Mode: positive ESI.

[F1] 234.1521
55.0547/16 C4H7+;67.0545/7 C5H7+;69.0703/4 C5H9+;81.0702/14 C6H9+;83.0857/19 C6H11+;84.0807/4;97.1011/70 C7H13+;107.0855/12 C8H11+;115.0577/61 C6H11S+;125.0961/100 C8H13O+;129.0730/7 C7H13S+;139.1117/10 C9H15O+;151.1115/8 C10H15O+;157.0683/17 C8H13OS+;157.1223/44 C9H17O2+;189.0437/4;217.1257/75 C11H21O2S+
What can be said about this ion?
C11H24NO2S+; most likely C11H20O2S as [M+NH4]+. No structure assigned. Eluted at 3.7 min.

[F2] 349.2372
135.1168/14 C10H15+;145.1011/12 C11H13+;147.1168/16 C11H15+;157.1012/10 C12H13+;159.1169/13 C12H15+;175.1118/16 C12H15O+;201.1274/11 C14H17O+;227.1794/10 C17H23+;253.1949/22 C19H25+;271.2051/10 C19H27O+;277.1946/11 C21H25+;283.2050/31 C20H27O+;295.2050/40 C21H27O+;301.2155/100 C20H29O2+;302.2190/12;313.2155/41 C21H29O2+;319.2263/19 C20H31O3+;331.2262/22 C21H31O3+
Identity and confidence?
Ion formula C21H33O4+; adduct and structure open. Eluted at 3.7 min.

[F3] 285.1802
69.0702/17 C5H9+;83.0605/8 C4H7N2+;84.0445/22 C4H6NO+;101.0709/10 C4H9N2O+;111.1168/5 C8H15+;129.0658/27 C5H9N2O2+;130.0499/100 C5H8NO3+;139.1117/22 C9H15O+;147.0764/37 C5H11N2O3+;156.1384/10 C9H18NO+;268.1538/8 C14H22NO4+;285.1805/17 precursor
What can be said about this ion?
Ion formula C14H25N2O4+; adduct and structure open. Class: Carboxylic acids and derivatives. Eluted at 3.8 min.

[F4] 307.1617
70.0653/1;84.0810/2;86.0965/1;95.0854/1;120.0811/1;123.0527/3 C4H8N2NaO+;124.0366/2 C4H7NNaO2+;129.1018/1;151.0478/11 C5H8N2NaO2+;152.0318/13 C5H7NNaO3+;169.0584/12 C5H10N2NaO3+;262.1412/1 C13H21NNaO3+;289.1510/1;290.1356/12 C14H21NNaO4+;291.1393/1;307.1622/100 precursor
Best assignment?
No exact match. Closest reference: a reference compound, CCCC(=O)NC(CCC(N)=O)C(=O)O ([M+Na]+ 239.1002), shifted by +68.0626 (+C5H8). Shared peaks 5, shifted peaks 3. That gives C14H24N2O4 ([M+Na]+). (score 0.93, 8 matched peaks). Eluted at 3.8 min.

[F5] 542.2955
85.0285/9 C4H5O2+;141.0181/18 C6H5O4+;213.1273/6 C15H17O+;227.1794/7 C17H23+;253.1949/26 C19H25+;267.2102/9 C20H27+;271.2051/17 C19H27O+;277.1945/13 C21H25+;283.2050/23 C20H27O+;295.2050/55 C21H27O+;296.2082/7;301.2156/100 C20H29O2+;302.2186/11;313.2155/65 C21H29O2+;319.2265/32 C20H31O3+;331.2263/71 C21H31O3+;332.2297/8;349.2374/24 C21H33O4+
Best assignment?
C27H44NO10+; most likely C27H40O10 as [M+NH4]+. No structure assigned. Eluted at 3.8 min.
Candidates for C27H40O10 [M+NH4]+, with the chance of each: CC12CC(=O)C3C(CCC4CC(O)CCC43C)C1CCC2C(=O)COC1OC(C(=O)O)C(O)C(O)C1O, p=0.14 | CC12CCC(=O)CC1CCC1C2CCC2(C)C1CCC2(O)C(=O)COC1OC(C(=O)O)C(O)C(O)C1O (in silico), p=0.07 | CC12CC(=O)C3C(CCC4CC(OC5OC(C(=O)O)C(O)C(O)C5O)CCC43C)C1CCC2C(=O)CO, p=0.05 | not listed, p=0.74

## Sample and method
Sample origin: Homo sapiens
Mass spectrometer: Q Exactive
Preparation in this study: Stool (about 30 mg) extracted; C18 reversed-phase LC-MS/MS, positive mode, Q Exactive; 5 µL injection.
Clinical group: inflammatory bowel disease
Method: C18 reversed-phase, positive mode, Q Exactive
Material: feces
Dataset: SEED - Hyperbaric
MassIVE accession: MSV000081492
